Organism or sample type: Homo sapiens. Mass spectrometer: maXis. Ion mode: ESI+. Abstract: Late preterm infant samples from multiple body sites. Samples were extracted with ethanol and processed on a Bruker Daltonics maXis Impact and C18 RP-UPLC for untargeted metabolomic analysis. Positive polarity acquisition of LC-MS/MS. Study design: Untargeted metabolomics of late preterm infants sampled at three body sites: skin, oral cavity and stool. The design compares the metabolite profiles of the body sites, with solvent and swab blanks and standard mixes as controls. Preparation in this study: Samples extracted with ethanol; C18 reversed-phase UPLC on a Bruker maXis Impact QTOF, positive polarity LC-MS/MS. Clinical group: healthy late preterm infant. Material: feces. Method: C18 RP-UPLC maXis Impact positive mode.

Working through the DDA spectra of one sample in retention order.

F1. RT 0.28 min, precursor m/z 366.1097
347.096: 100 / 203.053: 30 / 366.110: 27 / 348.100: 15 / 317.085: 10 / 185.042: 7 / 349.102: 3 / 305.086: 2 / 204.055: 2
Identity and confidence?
Ion C17H13FN7O2+; neutral C17H12FN7O2, RDBE 15; structure open.

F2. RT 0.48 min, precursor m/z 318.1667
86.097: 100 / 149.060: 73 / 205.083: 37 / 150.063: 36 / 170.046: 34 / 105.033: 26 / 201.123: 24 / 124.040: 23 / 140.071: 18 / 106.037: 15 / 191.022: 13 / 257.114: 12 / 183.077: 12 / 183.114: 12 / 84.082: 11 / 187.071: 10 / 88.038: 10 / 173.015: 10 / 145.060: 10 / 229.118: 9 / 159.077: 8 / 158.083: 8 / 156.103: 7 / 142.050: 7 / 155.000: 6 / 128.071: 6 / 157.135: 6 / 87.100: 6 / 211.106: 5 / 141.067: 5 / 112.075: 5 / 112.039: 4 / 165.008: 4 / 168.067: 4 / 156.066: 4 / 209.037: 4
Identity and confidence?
C13H24N3O6+; most likely C13H23N3O6 as [M+H]+. No structure assigned. (p = 0.96).
Candidates for C13H23N3O6 [M+H]+, with the chance of each: Ile-Asp-Ala, CCC(C)C(N)C(=O)NC(CC(=O)O)C(=O)NC(C)C(=O)O (30%) | Leu-Asp-Ala, CC(C)CC(N)C(=O)NC(CC(=O)O)C(=O)NC(C)C(=O)O (12%) | none of these (58%)

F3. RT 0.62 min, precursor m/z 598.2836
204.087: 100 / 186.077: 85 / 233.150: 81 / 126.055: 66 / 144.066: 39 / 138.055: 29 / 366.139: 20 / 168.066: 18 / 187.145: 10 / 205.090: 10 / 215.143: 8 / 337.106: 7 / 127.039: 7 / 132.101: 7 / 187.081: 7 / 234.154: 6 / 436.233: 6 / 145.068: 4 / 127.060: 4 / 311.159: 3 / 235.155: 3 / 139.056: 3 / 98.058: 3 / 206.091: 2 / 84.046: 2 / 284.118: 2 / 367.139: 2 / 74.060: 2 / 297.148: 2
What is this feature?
C24H44N3O14+; most likely C24H43N3O14 as [M+H]+. No structure assigned. (p = 0.99).
Candidates for C24H43N3O14 [M+H]+, with the chance of each: CCC(C)C(NC(=O)C(N)C(C)OC1OC(CO)C(O)C(OC2OC(CO)C(O)C(O)C2O)C1NC(C)=O)C(=O)O (in silico) (8%) | CC(=O)NC1C(OC(C)C(N)C(=O)NC(CC(C)C)C(=O)O)OC(CO)C(O)C1OC1OC(CO)C(O)C(O)C1O (in silico) (4%) | none of these (88%)

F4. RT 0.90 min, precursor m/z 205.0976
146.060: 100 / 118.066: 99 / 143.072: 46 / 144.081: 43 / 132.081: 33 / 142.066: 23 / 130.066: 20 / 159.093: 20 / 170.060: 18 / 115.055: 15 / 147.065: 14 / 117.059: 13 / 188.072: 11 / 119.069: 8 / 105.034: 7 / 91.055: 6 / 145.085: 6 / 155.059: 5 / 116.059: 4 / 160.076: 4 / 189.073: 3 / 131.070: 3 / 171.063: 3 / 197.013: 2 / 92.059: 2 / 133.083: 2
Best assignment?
[M+H]+ of Tryptophan (C11H12N2O2); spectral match. NC(Cc1c[nH]c2ccccc12)C(=O)O

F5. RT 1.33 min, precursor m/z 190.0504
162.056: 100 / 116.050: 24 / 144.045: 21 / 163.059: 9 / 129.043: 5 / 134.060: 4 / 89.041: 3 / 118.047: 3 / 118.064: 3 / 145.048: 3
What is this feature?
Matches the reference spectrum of Kynurenic acid. Formula C10H7NO3, ion [M+H]+, structure O=C(O)c1cc(=O)c2ccccc2[nH]1.
